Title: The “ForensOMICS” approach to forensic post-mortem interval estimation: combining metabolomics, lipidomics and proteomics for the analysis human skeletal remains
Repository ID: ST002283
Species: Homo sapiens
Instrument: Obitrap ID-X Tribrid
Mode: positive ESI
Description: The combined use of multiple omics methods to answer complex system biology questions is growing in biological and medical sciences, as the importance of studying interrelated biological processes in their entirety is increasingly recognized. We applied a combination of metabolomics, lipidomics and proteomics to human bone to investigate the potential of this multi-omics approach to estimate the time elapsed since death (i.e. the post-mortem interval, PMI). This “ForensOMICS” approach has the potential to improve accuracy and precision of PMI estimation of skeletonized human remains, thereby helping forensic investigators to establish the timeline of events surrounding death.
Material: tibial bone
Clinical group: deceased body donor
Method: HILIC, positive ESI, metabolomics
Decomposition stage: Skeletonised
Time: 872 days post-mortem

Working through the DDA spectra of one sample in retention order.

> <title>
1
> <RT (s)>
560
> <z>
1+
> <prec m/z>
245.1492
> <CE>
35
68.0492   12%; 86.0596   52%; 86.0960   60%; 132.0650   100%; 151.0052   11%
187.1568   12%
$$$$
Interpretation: Composition C11H21N2O4+; not identified further. (p = 1.00).
Peak assignments: m/z 132.0650 C5H10NO3+ loss of C6H11NO; m/z 86.0960 C5H12N+ loss of C6H9NO4; m/z 86.0596 C4H8NO+ loss of C7H13NO3; m/z 68.0492 C4H6N+ loss of C7H15NO4

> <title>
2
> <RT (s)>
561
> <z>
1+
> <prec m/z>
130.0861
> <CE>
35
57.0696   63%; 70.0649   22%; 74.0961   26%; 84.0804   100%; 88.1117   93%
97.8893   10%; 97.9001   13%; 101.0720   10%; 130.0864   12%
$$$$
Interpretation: C6H12NO2+; most likely C6H11NO2 as [M+H]+. No structure assigned. (p = 0.97).
Peak assignments: m/z 130.0864 C6H12NO2+ precursor; m/z 84.0804 C5H10N+ loss of CH2O2; m/z 74.0961 C4H12N+ loss of C2O2; m/z 70.0649 C4H8N+ loss of C2H4O2; m/z 57.0696 C4H9+ loss of C2H3NO2
Possible structures for C6H11NO2 [M+H]+ (probability): Pipecolic acid, O=C(O)C1CCCCN1, p=17%; cycloleucine, NC1(C(=O)O)CCCC1, p=4%; 2-iminohexanoic acid, CCCCC(=N)C(=O)O, p=4%; 4-Methyl-2-pyroolidine carboxylic acid, CC1CNC(C(=O)O)C1, p=3%; other, p=72%

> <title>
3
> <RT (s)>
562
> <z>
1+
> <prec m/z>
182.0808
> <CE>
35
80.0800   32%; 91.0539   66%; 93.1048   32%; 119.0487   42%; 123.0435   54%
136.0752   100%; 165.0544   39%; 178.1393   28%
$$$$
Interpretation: Formula C9H11NO3, ion [M+H]+. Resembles Tyrosine (NC(Cc1ccc(O)cc1)C(=O)O) but not peak for peak; possibly an isomer.
Peak assignments: m/z 165.0544 C9H9O3+ loss of NH3; m/z 136.0752 C8H10NO+ loss of CH2O2; m/z 123.0435 C7H7O2+ loss of C2H5NO; m/z 119.0487 C8H7O+ loss of CH5NO2; m/z 91.0539 C7H7+ loss of C2H5NO3

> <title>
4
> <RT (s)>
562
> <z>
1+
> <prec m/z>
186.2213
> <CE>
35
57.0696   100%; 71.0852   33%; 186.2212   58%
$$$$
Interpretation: Composition C12H28N+; not identified further. (p = 1.00).
Peak assignments: m/z 186.2212 C12H28N+ precursor; m/z 71.0852 C5H11+ loss of C7H17N; m/z 57.0696 C4H9+ loss of C8H19N

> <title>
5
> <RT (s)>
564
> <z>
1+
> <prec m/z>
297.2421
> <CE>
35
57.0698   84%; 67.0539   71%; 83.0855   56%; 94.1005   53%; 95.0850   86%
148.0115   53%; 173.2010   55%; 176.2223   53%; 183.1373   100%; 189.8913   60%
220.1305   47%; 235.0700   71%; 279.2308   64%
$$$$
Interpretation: Composition C18H33O3+; not identified further. (p = 0.97).
Peak assignments: m/z 279.2308 C18H31O2+ loss of H2O; m/z 183.1373 C11H19O2+ loss of C7H14O; m/z 95.0850 C7H11+; m/z 83.0855 C6H11+; m/z 67.0539 C5H7+; m/z 57.0698 C4H9+

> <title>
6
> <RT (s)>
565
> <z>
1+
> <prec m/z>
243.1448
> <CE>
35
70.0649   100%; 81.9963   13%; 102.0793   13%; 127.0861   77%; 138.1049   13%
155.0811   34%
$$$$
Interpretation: C10H19N4O3+; most likely C10H18N4O3 as [M+H]+. No structure assigned. (p = 0.98).
Peak assignments: m/z 155.0811 C7H11N2O2+ loss of C3H8N2O; m/z 127.0861 C6H11N2O+ loss of C4H8N2O2; m/z 70.0649 C4H8N+ loss of C6H11N3O3
Possible structures for C10H18N4O3 [M+H]+ (probability): CC(NC(=O)C1CCCN1C(=O)CN)C(N)=O (in silico), p=23%; other, p=77%

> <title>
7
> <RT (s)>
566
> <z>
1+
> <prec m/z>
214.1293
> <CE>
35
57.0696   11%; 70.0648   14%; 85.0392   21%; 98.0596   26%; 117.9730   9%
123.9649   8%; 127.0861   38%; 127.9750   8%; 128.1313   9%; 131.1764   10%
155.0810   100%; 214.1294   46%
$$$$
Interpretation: C8H16N5O2+; most likely C8H15N5O2 as [M+H]+. No structure assigned. Likely class: Carboxylic acids and derivatives. (p = 0.96).
Peak assignments: m/z 214.1294 C8H16N5O2+ precursor; m/z 155.0810 C7H11N2O2+ loss of CH5N3; m/z 127.0861 C6H11N2O+ loss of C2H5N3O; m/z 98.0596 C5H8NO+ loss of C3H8N4O; m/z 85.0392 C3H5N2O+ loss of C5H11N3O; m/z 70.0648 C4H8N+ loss of C4H8N4O2; m/z 57.0696 C4H9+ loss of C4H7N5O2
Possible structures for C8H15N5O2 [M+H]+ (probability): 2-[3-[(2S)-3,6-dioxopiperazin-2-yl]propyl]guanidine, NC(N)=NCCCC1NC(=O)CNC1=O, p=46%; other, p=54%

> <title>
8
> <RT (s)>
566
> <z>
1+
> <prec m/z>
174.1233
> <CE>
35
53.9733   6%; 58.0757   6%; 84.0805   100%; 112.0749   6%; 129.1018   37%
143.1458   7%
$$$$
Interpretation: C7H16N3O2+; most likely C7H15N3O2 as [M+H]+. No structure assigned. (p = 0.97).
Peak assignments: m/z 129.1018 C6H13N2O+ loss of CH3NO; m/z 112.0749 C6H10NO+ loss of CH6N2O; m/z 84.0805 C5H10N+ loss of C2H6N2O2

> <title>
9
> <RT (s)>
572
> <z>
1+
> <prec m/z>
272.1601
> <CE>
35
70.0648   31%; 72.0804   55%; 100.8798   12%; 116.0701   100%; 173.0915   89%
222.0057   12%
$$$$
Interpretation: C12H22N3O4+; most likely C12H21N3O4 as [M+H]+. No structure assigned. (p = 0.94).
Peak assignments: m/z 173.0915 C7H13N2O3+ loss of C5H9NO; m/z 116.0701 C5H10NO2+ loss of C7H12N2O2; m/z 72.0804 C4H10N+; m/z 70.0648 C4H8N+
Possible structures for C12H21N3O4 [M+H]+ (probability): Val-Gly-Pro, CC(C)C(N)C(=O)NCC(=O)N1CCCC1C(=O)O, p=17%; Gly-Val-Pro, CC(C)C(NC(=O)CN)C(=O)N1CCCC1C(=O)O, p=7%; other, p=76%

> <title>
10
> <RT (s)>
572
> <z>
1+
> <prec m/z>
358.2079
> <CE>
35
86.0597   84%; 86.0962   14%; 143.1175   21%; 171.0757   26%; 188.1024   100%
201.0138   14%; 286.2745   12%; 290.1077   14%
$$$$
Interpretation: C15H28N5O5+; most likely C15H27N5O5 as [M+H]+. No structure assigned. (p = 0.98).
Peak assignments: m/z 188.1024 C7H14N3O3+ loss of C8H14N2O2; m/z 171.0757 C7H11N2O3+ loss of C8H17N3O2; m/z 143.1175 C7H15N2O+; m/z 86.0962 C5H12N+; m/z 86.0597 C4H8NO+
Possible structures for C15H27N5O5 [M+H]+ (probability): CC(C)CC(NC(=O)CN)C(=O)N1CC(O)CC1C(=O)NCC(N)=O (in silico), p=13%; other, p=87%

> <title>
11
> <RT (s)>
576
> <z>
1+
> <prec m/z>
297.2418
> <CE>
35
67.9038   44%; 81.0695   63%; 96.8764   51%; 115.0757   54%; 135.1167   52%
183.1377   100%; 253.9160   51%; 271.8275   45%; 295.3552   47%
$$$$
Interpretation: Composition C18H33O3+; not identified further. (p = 0.99).
Peak assignments: m/z 183.1377 C11H19O2+ loss of C7H14O; m/z 135.1167 C10H15+ loss of C8H18O3; m/z 115.0757 C6H11O2+ loss of C12H22O; m/z 81.0695 C6H9+

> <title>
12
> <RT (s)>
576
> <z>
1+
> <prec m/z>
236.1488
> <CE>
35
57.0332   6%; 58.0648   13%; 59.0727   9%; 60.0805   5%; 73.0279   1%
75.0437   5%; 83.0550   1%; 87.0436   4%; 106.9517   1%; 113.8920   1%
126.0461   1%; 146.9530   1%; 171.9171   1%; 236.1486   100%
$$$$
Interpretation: Composition C10H22NO5+; not identified further. (p = 0.99).
Peak assignments: m/z 236.1486 C10H22NO5+ precursor; m/z 87.0436 C4H7O2+ loss of C6H15NO3; m/z 75.0437 C3H7O2+ loss of C7H15NO3; m/z 73.0279 C3H5O2+ loss of C7H17NO3; m/z 60.0805 C3H10N+ loss of C7H12O5; m/z 58.0648 C3H8N+ loss of C7H14O5; m/z 57.0332 C3H5O+ loss of C7H17NO4
